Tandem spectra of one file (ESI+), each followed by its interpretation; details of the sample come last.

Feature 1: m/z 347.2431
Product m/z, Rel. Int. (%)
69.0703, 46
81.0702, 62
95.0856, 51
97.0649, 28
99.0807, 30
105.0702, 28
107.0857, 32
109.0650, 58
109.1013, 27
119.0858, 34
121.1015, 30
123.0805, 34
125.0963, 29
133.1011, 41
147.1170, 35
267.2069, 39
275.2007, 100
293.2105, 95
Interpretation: Likely formula C18H34O6 ([M+H]+, ion C18H35O6+). RT 181 s.
Peak formulas, by exact mass: 69.0703 = C5H9+; 81.0702 = C6H9+; 95.0856 = C7H11+; 97.0649 = C6H9O+; 99.0807 = C6H11O+; 105.0702 = C8H9+; 107.0857 = C8H11+; 109.0650 = C7H9O+; 109.1013 = C8H13+; 119.0858 = C9H11+; 123.0805 = C8H11O+; 125.0963 = C8H13O+; 133.1011 = C10H13+; 147.1170 = C11H15+; 275.2007 = C18H27O2+ (H8O4 lost); 293.2105 = C18H29O3+ (3 H2O lost)

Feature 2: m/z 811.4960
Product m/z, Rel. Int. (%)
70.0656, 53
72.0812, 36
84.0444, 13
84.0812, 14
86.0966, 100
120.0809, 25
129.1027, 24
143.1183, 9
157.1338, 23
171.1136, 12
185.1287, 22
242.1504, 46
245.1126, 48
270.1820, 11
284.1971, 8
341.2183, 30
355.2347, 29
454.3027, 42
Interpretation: Likely formula C38H66N8O11 ([M+H]+, ion C38H67N8O11+). RT 178 s.
Peak formulas, by exact mass: 70.0656 = C4H8N+; 72.0812 = C4H10N+; 84.0444 = C4H6NO+; 84.0812 = C5H10N+; 86.0966 = C5H12N+; 120.0809 = C8H10N+; 129.1027 = C6H13N2O+; 143.1183 = C7H15N2O+; 157.1338 = C8H17N2O+; 171.1136 = C8H15N2O2+; 185.1287 = C9H17N2O2+; 242.1504 = C11H20N3O3+; 245.1126 = C10H17N2O5+; 270.1820 = C13H24N3O3+; 284.1971 = C14H26N3O3+

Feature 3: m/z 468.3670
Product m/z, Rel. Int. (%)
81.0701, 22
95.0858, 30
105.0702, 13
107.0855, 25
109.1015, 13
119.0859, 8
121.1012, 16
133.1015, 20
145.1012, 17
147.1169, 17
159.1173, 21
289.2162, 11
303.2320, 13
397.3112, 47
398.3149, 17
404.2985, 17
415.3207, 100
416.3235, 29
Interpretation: Formula C27H46O5, ion [M+NH4]+. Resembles trihydroxycholestanoic acid (CC(CCCC(C)C1CCC2C3C(O)CC4CC(O)CCC4(C)C3CC(O)C12C)C(=O)O) but not peak for peak; possibly an isomer. Could also be CCC1C(O)C2C(CC(O)C3(C)C(C(C)CC(C)C(=O)O)CCC23)C2(C)CCC(O)CC12. RT 278 s.
Peak formulas, by exact mass: 81.0701 = C6H9+; 95.0858 = C7H11+; 105.0702 = C8H9+; 107.0855 = C8H11+; 109.1015 = C8H13+; 119.0859 = C9H11+; 133.1015 = C10H13+; 145.1012 = C11H13+; 147.1169 = C11H15+; 159.1173 = C12H15+; 397.3112 = C27H41O2+ (H9NO3 lost); 415.3207 = C27H43O3+ (2 H2O + NH3 lost)

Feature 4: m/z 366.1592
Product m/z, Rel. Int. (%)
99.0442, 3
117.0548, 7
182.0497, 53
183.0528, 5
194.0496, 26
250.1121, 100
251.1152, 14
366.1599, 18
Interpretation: Likely formula C16H23N5O3S ([M+H]+, ion C16H24N5O3S+). RT 231 s.
Peak formulas, by exact mass: 117.0548 = C5H9O3+; 182.0497 = C6H8N5S+; 194.0496 = C7H8N5S+; 250.1121 = C11H16N5S+; 366.1599 = C16H24N5O3S+ precursor
Possible structures for C16H23N5O3S [M+H]+ (probability): CSc1nc(NCC=C(C)C)c2ncn(C3CC(O)C(CO)O3)c2n1 (in silico), p=0.19; other, p=0.81

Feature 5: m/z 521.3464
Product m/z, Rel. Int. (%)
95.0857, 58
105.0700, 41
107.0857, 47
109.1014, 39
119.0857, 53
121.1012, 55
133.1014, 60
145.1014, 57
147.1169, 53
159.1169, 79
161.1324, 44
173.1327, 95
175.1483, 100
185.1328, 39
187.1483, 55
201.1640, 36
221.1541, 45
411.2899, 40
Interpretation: Likely formula C30H48O7 ([M+H]+, ion C30H49O7+). RT 220 s.
Peak formulas, by exact mass: 95.0857 = C7H11+; 105.0700 = C8H9+; 107.0857 = C8H11+; 109.1014 = C8H13+; 119.0857 = C9H11+; 133.1014 = C10H13+; 145.1014 = C11H13+; 147.1169 = C11H15+; 159.1169 = C12H15+; 161.1324 = C12H17+; 173.1327 = C13H17+; 175.1483 = C13H19+; 185.1328 = C14H17+; 187.1483 = C14H19+; 201.1640 = C15H21+; 221.1541 = C14H21O2+; 411.2899 = C27H39O3+

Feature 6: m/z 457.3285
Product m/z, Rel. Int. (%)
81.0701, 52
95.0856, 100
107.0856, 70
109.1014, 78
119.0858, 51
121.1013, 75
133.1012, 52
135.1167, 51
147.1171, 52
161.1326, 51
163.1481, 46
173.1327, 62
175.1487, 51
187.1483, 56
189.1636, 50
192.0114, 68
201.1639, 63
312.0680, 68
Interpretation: Composition C29H45O4+; not identified further. RT 267 s.
Peak formulas, by exact mass: 81.0701 = C6H9+; 95.0856 = C7H11+; 107.0856 = C8H11+; 109.1014 = C8H13+; 119.0858 = C9H11+; 133.1012 = C10H13+; 135.1167 = C10H15+; 147.1171 = C11H15+; 161.1326 = C12H17+; 163.1481 = C12H19+; 173.1327 = C13H17+; 175.1487 = C13H19+; 187.1483 = C14H19+; 189.1636 = C14H21+; 201.1639 = C15H21+

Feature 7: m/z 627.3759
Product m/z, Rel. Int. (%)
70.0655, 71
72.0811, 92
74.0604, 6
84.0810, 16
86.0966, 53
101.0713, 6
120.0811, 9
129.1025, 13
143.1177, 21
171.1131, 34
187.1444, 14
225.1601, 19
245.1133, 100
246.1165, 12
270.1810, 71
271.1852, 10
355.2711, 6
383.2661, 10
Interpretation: Likely formula C29H50N6O9 ([M+H]+, ion C29H51N6O9+). Class: Polypeptides. RT 155 s.
Peak formulas, by exact mass: 70.0655 = C4H8N+; 72.0811 = C4H10N+; 74.0604 = C3H8NO+; 84.0810 = C5H10N+; 86.0966 = C5H12N+; 101.0713 = C4H9N2O+; 120.0811 = C8H10N+; 129.1025 = C6H13N2O+; 143.1177 = C7H15N2O+; 171.1131 = C8H15N2O2+; 187.1444 = C9H19N2O2+; 225.1601 = C12H21N2O2+; 270.1810 = C13H24N3O3+; 355.2711 = C18H35N4O3+

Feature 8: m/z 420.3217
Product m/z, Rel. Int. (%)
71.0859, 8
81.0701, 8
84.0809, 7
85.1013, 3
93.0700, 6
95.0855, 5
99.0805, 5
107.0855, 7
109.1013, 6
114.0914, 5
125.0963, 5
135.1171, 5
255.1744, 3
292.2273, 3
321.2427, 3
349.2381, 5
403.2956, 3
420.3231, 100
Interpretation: Best ion formula, uncertain: C24H42N3O3+. RT 190 s.
Peak formulas, by exact mass: 71.0859 = C5H11+; 81.0701 = C6H9+; 84.0809 = C5H10N+; 85.1013 = C6H13+; 93.0700 = C7H9+; 95.0855 = C7H11+; 99.0805 = C6H11O+; 107.0855 = C8H11+; 109.1013 = C8H13+; 114.0914 = C6H12NO+; 125.0963 = C8H13O+; 135.1171 = C10H15+; 292.2273 = C18H30NO2+; 321.2427 = C20H33O3+ (C4H9N3 lost); 349.2381 = C19H31N3O3+•; 403.2956 = C24H39N2O3+ (NH3 lost); 420.3231 = C24H42N3O3+ precursor

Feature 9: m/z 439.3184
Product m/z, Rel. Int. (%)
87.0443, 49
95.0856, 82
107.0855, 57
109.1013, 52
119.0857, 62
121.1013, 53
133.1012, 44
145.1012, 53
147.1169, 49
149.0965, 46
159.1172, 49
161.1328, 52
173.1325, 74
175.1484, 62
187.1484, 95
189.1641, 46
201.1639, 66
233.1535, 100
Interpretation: Composition C29H43O3+; not identified further. RT 282 s.
Peak formulas, by exact mass: 87.0443 = C4H7O2+; 95.0856 = C7H11+; 107.0855 = C8H11+; 109.1013 = C8H13+; 119.0857 = C9H11+; 133.1012 = C10H13+; 145.1012 = C11H13+; 147.1169 = C11H15+; 149.0965 = C10H13O+; 159.1172 = C12H15+; 161.1328 = C12H17+; 173.1325 = C13H17+; 175.1484 = C13H19+; 187.1484 = C14H19+; 189.1641 = C14H21+; 201.1639 = C15H21+; 233.1535 = C15H21O2+

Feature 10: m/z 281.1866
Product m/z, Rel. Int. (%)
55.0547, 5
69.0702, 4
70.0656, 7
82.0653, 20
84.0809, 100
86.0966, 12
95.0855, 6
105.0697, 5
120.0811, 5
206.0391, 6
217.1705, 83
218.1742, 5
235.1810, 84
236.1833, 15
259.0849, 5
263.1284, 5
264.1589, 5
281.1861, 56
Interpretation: Best ion formula, uncertain: C15H25N2O3+. RT 152 s.
Peak formulas, by exact mass: 55.0547 = C4H7+; 69.0702 = C5H9+; 70.0656 = C4H8N+; 82.0653 = C5H8N+; 84.0809 = C5H10N+; 86.0966 = C5H12N+; 95.0855 = C7H11+; 105.0697 = C8H9+; 120.0811 = C8H10N+; 217.1705 = C14H21N2+ (CH2O2 + H2O lost); 235.1810 = C14H23N2O+ (CH2O2 lost); 264.1589 = C15H22NO3+ (NH3 lost); 281.1861 = C15H25N2O3+ precursor

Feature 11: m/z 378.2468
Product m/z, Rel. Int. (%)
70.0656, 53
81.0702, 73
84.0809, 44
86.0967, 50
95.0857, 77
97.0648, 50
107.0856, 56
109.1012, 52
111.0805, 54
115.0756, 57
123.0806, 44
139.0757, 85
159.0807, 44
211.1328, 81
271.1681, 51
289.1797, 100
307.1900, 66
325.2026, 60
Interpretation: Composition C18H36NO7+; not identified further. RT 177 s.
Peak formulas, by exact mass: 81.0702 = C6H9+; 95.0857 = C7H11+; 97.0648 = C6H9O+; 107.0856 = C8H11+; 109.1012 = C8H13+; 111.0805 = C7H11O+; 115.0756 = C6H11O2+; 123.0806 = C8H11O+; 139.0757 = C8H11O2+; 159.0807 = C11H11O+; 289.1797 = C18H25O3+ (H11NO4 lost); 307.1900 = C18H27O4+ (H9NO3 lost); 325.2026 = C18H29O5+ (2 H2O + NH3 lost)

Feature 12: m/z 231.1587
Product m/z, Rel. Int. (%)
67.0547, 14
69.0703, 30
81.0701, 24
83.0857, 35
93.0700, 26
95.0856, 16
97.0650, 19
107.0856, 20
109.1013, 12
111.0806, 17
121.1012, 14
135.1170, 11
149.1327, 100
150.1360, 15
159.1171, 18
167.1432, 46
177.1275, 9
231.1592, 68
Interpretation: Likely formula C12H22O4 ([M+H]+, ion C12H23O4+). Class: Fatty Acyls. RT 237 s.
Peak formulas, by exact mass: 67.0547 = C5H7+; 69.0703 = C5H9+; 81.0701 = C6H9+; 83.0857 = C6H11+; 93.0700 = C7H9+; 95.0856 = C7H11+; 97.0650 = C6H9O+; 107.0856 = C8H11+; 109.1013 = C8H13+; 111.0806 = C7H11O+; 135.1170 = C10H15+ (C2H8O4 lost); 149.1327 = C11H17+ (CH6O4 lost); 159.1171 = C12H15+ (H8O4 lost); 167.1432 = C11H19O+ (CH2O2 + H2O lost); 177.1275 = C12H17O+ (3 H2O lost); 231.1592 = C12H23O4+ precursor
Possible structures for C12H22O4 [M+H]+ (probability): Dodecanedioic acid, O=C(O)CCCCCCCCCCC(=O)O, p=0.40; other, p=0.60

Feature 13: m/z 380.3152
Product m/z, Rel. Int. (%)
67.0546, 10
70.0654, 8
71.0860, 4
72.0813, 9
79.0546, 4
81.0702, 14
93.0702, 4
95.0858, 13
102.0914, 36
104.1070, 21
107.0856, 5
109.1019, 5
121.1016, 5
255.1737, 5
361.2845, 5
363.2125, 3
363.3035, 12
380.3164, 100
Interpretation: Composition C23H42NO3+; not identified further. RT 275 s.
Peak formulas, by exact mass: 67.0546 = C5H7+; 70.0654 = C4H8N+; 71.0860 = C5H11+; 72.0813 = C4H10N+; 79.0546 = C6H7+; 81.0702 = C6H9+; 93.0702 = C7H9+; 95.0858 = C7H11+; 102.0914 = C5H12NO+; 104.1070 = C5H14NO+; 107.0856 = C8H11+; 109.1019 = C8H13+; 380.3164 = C23H42NO3+ precursor

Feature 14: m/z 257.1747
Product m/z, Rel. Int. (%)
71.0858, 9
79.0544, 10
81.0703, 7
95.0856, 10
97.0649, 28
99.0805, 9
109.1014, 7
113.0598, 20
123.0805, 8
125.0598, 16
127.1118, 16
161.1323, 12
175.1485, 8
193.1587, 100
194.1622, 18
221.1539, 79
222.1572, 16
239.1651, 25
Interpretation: Composition C14H25O4+; not identified further. RT 194 s.
Peak formulas, by exact mass: 71.0858 = C5H11+; 79.0544 = C6H7+; 81.0703 = C6H9+; 95.0856 = C7H11+; 97.0649 = C6H9O+; 99.0805 = C6H11O+; 109.1014 = C8H13+; 113.0598 = C6H9O2+; 123.0805 = C8H11O+; 125.0598 = C7H9O2+; 127.1118 = C8H15O+; 161.1323 = C12H17+ (C2H8O4 lost); 175.1485 = C13H19+ (CH6O4 lost); 193.1587 = C13H21O+ (CH2O2 + H2O lost); 221.1539 = C14H21O2+ (2 H2O lost); 239.1651 = C14H23O3+ (H2O lost)

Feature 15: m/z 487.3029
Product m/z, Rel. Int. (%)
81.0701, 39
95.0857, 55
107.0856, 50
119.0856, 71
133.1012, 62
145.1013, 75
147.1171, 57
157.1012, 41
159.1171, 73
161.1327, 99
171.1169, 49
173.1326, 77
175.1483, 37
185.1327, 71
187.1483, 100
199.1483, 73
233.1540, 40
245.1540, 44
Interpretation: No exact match. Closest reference: ilexgeninA, CC1CCC2(C(=O)O)CCC3(C)C(=CCC4C5(C)CCC(O)C(C)(C(=O)O)C5CCC43C)C2C1(C)O ([M+H]+ 503.3367), shifted by -16.0313 (-CH4). Formula C29H42O6, [M+H]+. Treat the relationship as a lead only. RT 248 s.
Peak formulas, by exact mass: 81.0701 = C6H9+; 95.0857 = C7H11+; 107.0856 = C8H11+; 119.0856 = C9H11+; 133.1012 = C10H13+; 145.1013 = C11H13+; 147.1171 = C11H15+; 157.1012 = C12H13+; 159.1171 = C12H15+; 161.1327 = C12H17+; 171.1169 = C13H15+; 173.1326 = C13H17+; 175.1483 = C13H19+; 185.1327 = C14H17+; 187.1483 = C14H19+; 199.1483 = C15H19+

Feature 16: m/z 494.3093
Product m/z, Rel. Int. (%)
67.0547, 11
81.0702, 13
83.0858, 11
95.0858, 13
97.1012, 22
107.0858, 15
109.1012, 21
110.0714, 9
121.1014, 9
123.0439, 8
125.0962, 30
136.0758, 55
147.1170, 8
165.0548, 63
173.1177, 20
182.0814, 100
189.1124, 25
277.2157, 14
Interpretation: Likely formula C27H43NO7 ([M+H]+, ion C27H44NO7+). Class: Carboxylic acids and derivatives. RT 227 s.
Peak formulas, by exact mass: 67.0547 = C5H7+; 81.0702 = C6H9+; 83.0858 = C6H11+; 95.0858 = C7H11+; 97.1012 = C7H13+; 107.0858 = C8H11+; 109.1012 = C8H13+; 123.0439 = C7H7O2+; 125.0962 = C8H13O+; 136.0758 = C8H10NO+; 147.1170 = C11H15+; 165.0548 = C9H9O3+; 173.1177 = C9H17O3+; 182.0814 = C9H12NO3+; 189.1124 = C9H17O4+; 277.2157 = C18H29O2+

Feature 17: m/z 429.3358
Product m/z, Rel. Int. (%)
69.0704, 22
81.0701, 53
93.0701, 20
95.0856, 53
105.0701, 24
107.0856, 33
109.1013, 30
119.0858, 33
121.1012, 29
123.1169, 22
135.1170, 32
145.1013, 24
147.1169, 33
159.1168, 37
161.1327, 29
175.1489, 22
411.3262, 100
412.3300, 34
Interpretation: Composition C28H45O3+; not identified further. Class: Steroids and steroid derivatives. RT 279 s.
Peak formulas, by exact mass: 69.0704 = C5H9+; 81.0701 = C6H9+; 93.0701 = C7H9+; 95.0856 = C7H11+; 105.0701 = C8H9+; 107.0856 = C8H11+; 109.1013 = C8H13+; 119.0858 = C9H11+; 123.1169 = C9H15+; 135.1170 = C10H15+; 145.1013 = C11H13+; 147.1169 = C11H15+; 159.1168 = C12H15+; 161.1327 = C12H17+; 175.1489 = C13H19+; 411.3262 = C28H43O2+ (H2O lost)

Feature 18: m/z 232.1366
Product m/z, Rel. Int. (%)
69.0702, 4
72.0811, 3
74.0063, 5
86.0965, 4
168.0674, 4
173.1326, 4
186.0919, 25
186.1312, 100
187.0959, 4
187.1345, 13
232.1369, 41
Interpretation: Likely formula C11H21NO2S ([M+H]+, ion C11H22NO2S+). Class: Carboxylic acids and derivatives. RT 185 s.
Peak formulas, by exact mass: 69.0702 = C5H9+; 74.0063 = C2H4NS+; 186.1312 = C10H20NS+ (CH2O2 lost); 232.1369 = C11H22NO2S+ precursor
Possible structures for C11H21NO2S [M+H]+ (probability): 2-heptyl-1,3-thiazolidine-4-carboxylic acid, CCCCCCCC1NC(C(=O)O)CS1, p=0.35; 2-hexyl-1,3-thiazinane-4-carboxylic acid, CCCCCCC1NC(C(=O)O)CCS1, p=0.03; other, p=0.62

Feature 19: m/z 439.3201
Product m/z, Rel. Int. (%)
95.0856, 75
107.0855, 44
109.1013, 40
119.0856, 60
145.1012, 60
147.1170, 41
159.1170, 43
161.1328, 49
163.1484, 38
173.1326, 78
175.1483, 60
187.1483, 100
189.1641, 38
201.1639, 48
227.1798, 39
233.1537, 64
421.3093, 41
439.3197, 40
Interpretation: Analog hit: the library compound | CC(=CCCC(C)C1CCC2(C)C3=CCC4C(C)(C)C(=O)CCC4(C)C3CCC12C)C(=O)O | [M+H]+ | delta -16.0313 | -CH4. Formula C29H42O3, [M+H]+. The link is tentative. RT 258 s.
Peak formulas, by exact mass: 95.0856 = C7H11+; 107.0855 = C8H11+; 109.1013 = C8H13+; 119.0856 = C9H11+; 145.1012 = C11H13+; 147.1170 = C11H15+; 159.1170 = C12H15+; 161.1328 = C12H17+; 163.1484 = C12H19+; 173.1326 = C13H17+; 175.1483 = C13H19+; 187.1483 = C14H19+; 189.1641 = C14H21+; 201.1639 = C15H21+; 233.1537 = C15H21O2+; 421.3093 = C29H41O2+ (H2O lost); 439.3197 = C29H43O3+ precursor

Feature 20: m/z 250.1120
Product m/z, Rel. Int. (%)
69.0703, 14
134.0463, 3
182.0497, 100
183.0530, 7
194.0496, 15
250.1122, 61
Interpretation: Composition C11H16N5S+; not identified further. RT 218 s.
Peak formulas, by exact mass: 69.0703 = C5H9+; 182.0497 = C6H8N5S+ (C5H8 lost); 194.0496 = C7H8N5S+ (C4H8 lost); 250.1122 = C11H16N5S+ precursor

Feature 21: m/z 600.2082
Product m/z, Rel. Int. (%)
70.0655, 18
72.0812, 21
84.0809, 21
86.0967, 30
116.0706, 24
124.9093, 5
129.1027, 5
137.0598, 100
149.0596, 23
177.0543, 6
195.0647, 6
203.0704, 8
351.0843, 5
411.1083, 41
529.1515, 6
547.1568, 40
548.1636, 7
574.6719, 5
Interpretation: Composition C30H34NO12+; not identified further. RT 199 s.
Peak formulas, by exact mass: 137.0598 = C8H9O2+; 149.0596 = C9H9O2+; 177.0543 = C10H9O3+; 195.0647 = C10H11O4+; 203.0704 = C12H11O3+; 411.1083 = C22H19O8+; 529.1515 = C30H25O9+ (H9NO3 lost)

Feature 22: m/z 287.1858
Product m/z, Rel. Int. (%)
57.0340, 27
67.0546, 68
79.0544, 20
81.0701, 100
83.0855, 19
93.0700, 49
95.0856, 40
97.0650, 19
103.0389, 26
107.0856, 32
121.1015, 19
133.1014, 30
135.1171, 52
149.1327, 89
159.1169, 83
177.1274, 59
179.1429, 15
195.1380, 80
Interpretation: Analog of Dodecanedioic acid (O=C(O)CCCCCCCCCCC(=O)O); mass difference +56.0262, +C3H4O. That gives C15H26O5 ([M+H]+). The scaffold is a hypothesis. RT 223 s.
Peak formulas, by exact mass: 57.0340 = C3H5O+; 67.0546 = C5H7+; 79.0544 = C6H7+; 81.0701 = C6H9+; 83.0855 = C6H11+; 93.0700 = C7H9+; 95.0856 = C7H11+; 97.0650 = C6H9O+; 107.0856 = C8H11+; 133.1014 = C10H13+; 135.1171 = C10H15+; 149.1327 = C11H17+; 159.1169 = C12H15+; 177.1274 = C12H17O+; 179.1429 = C12H19O+; 195.1380 = C12H19O2+ (C3H8O3 lost)

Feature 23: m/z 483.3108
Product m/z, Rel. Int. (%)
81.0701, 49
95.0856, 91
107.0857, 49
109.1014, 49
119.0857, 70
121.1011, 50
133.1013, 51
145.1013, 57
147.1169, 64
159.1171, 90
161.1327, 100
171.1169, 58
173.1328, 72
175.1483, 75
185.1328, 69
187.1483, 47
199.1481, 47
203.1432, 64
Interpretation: Composition C30H43O5+; not identified further. RT 284 s.
Peak formulas, by exact mass: 81.0701 = C6H9+; 95.0856 = C7H11+; 107.0857 = C8H11+; 109.1014 = C8H13+; 119.0857 = C9H11+; 133.1013 = C10H13+; 145.1013 = C11H13+; 147.1169 = C11H15+; 159.1171 = C12H15+; 161.1327 = C12H17+; 171.1169 = C13H15+; 173.1328 = C13H17+; 175.1483 = C13H19+; 185.1328 = C14H17+; 187.1483 = C14H19+; 199.1481 = C15H19+; 203.1432 = C14H19O+

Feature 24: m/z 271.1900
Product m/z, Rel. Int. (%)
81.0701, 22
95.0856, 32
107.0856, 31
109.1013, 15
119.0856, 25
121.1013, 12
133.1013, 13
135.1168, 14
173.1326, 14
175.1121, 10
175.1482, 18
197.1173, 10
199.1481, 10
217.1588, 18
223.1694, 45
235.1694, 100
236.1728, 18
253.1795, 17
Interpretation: Likely formula C15H26O4 ([M+H]+, ion C15H27O4+). RT 153 s.
Peak formulas, by exact mass: 81.0701 = C6H9+; 95.0856 = C7H11+; 107.0856 = C8H11+; 109.1013 = C8H13+; 119.0856 = C9H11+; 133.1013 = C10H13+; 135.1168 = C10H15+; 173.1326 = C13H17+ (C2H10O4 lost); 175.1121 = C12H15O+ (C3H12O3 lost); 175.1482 = C13H19+ (C2H8O4 lost); 197.1173 = C11H17O3+ (C4H10O lost); 199.1481 = C15H19+ (H8O4 lost); 217.1588 = C15H21O+ (3 H2O lost); 223.1694 = C14H23O2+ (CH4O2 lost); 235.1694 = C15H23O2+ (2 H2O lost); 253.1795 = C15H25O3+ (H2O lost)
Possible structures for C15H26O4 [M+H]+ (probability): CC1CCC2C(C)(C)CC(C)(CO)C2(O)C1C(=O)O, p=0.05; CC1(CO)C(O)CCC2(C)C1CCCC21OCCO1, p=0.05; other, p=0.90

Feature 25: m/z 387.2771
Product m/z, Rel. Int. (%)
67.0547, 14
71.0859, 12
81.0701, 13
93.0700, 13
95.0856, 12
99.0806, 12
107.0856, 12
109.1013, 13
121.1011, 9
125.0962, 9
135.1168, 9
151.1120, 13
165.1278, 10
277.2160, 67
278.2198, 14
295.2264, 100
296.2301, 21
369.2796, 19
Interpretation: Likely formula C21H38O6 ([M+H]+, ion C21H39O6+). RT 238 s.
Peak formulas, by exact mass: 67.0547 = C5H7+; 71.0859 = C5H11+; 81.0701 = C6H9+; 93.0700 = C7H9+; 95.0856 = C7H11+; 99.0806 = C6H11O+; 107.0856 = C8H11+; 109.1013 = C8H13+; 125.0962 = C8H13O+; 135.1168 = C10H15+; 151.1120 = C10H15O+; 165.1278 = C11H17O+; 277.2160 = C18H29O2+; 295.2264 = C18H31O3+ (C3H8O3 lost)

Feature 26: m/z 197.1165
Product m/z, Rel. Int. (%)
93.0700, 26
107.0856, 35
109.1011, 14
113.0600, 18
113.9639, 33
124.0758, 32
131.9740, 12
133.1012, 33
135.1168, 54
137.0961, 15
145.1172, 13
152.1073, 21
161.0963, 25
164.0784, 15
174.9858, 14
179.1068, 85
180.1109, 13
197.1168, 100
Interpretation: Tentative: Loliolide (C11H16O3, [M+H]+), CC1(C)CC(O)CC2(C)OC(=O)C=C12, or a close isomer. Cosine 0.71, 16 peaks. RT 152 s.
Peak formulas, by exact mass: 93.0700 = C7H9+; 107.0856 = C8H11+ (C3H6O3 lost); 109.1011 = C8H13+ (C3H4O3 lost); 113.0600 = C6H9O2+ (C5H8O lost); 133.1012 = C10H13+ (CH2O2 + H2O lost); 135.1168 = C10H15+ (CH2O3 lost); 137.0961 = C9H13O+ (C2H4O2 lost); 161.0963 = C11H13O+ (2 H2O lost); 179.1068 = C11H15O2+ (H2O lost); 197.1168 = C11H17O3+ precursor

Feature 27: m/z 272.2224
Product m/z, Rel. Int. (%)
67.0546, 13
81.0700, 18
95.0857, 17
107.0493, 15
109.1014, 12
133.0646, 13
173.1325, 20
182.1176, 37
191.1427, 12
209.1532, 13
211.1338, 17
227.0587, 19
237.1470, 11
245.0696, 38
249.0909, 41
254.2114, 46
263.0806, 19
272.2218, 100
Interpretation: Composition C15H30NO3+; not identified further. RT 165 s.
Peak formulas, by exact mass: 67.0546 = C5H7+; 81.0700 = C6H9+; 95.0857 = C7H11+; 107.0493 = C7H7O+; 109.1014 = C8H13+; 133.0646 = C9H9O+; 173.1325 = C13H17+ (C2H13NO3 lost); 191.1427 = C13H19O+ (C2H11NO2 lost); 209.1532 = C13H21O2+ (C2H9NO lost); 254.2114 = C15H28NO2+ (H2O lost); 272.2218 = C15H30NO3+ precursor

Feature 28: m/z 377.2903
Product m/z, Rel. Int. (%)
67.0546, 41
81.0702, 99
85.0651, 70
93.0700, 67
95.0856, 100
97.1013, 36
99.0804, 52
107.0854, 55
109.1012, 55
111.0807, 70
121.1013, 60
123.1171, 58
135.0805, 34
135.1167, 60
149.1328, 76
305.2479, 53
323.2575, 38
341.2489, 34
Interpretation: Composition C20H41O6+; not identified further. RT 206 s.
Peak formulas, by exact mass: 67.0546 = C5H7+; 81.0702 = C6H9+; 85.0651 = C5H9O+; 93.0700 = C7H9+; 95.0856 = C7H11+; 97.1013 = C7H13+; 99.0804 = C6H11O+; 107.0854 = C8H11+; 109.1012 = C8H13+; 111.0807 = C7H11O+; 123.1171 = C9H15+; 135.0805 = C9H11O+; 135.1167 = C10H15+; 149.1328 = C11H17+; 305.2479 = C20H33O2+ (H8O4 lost); 323.2575 = C20H35O3+ (3 H2O lost)

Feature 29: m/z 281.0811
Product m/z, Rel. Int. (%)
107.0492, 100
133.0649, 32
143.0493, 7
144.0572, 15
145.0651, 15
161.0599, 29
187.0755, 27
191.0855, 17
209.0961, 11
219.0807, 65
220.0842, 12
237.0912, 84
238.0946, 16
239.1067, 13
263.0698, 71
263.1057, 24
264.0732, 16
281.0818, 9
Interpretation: Composition C17H13O4+; not identified further. RT 164 s.
Peak formulas, by exact mass: 107.0492 = C7H7O+; 133.0649 = C9H9O+; 143.0493 = C10H7O+; 144.0572 = C10H8O+•; 145.0651 = C10H9O+; 161.0599 = C10H9O2+; 191.0855 = C15H11+ (C2H2O4 lost); 209.0961 = C15H13O+ (C2O3 lost); 219.0807 = C16H11O+ (CH2O3 lost); 237.0912 = C16H13O2+ (CO2 lost); 263.0698 = C17H11O3+ (H2O lost); 281.0818 = C17H13O4+ precursor

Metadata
Source: Mus musculus
Acquired on: Q Exactive
Sample: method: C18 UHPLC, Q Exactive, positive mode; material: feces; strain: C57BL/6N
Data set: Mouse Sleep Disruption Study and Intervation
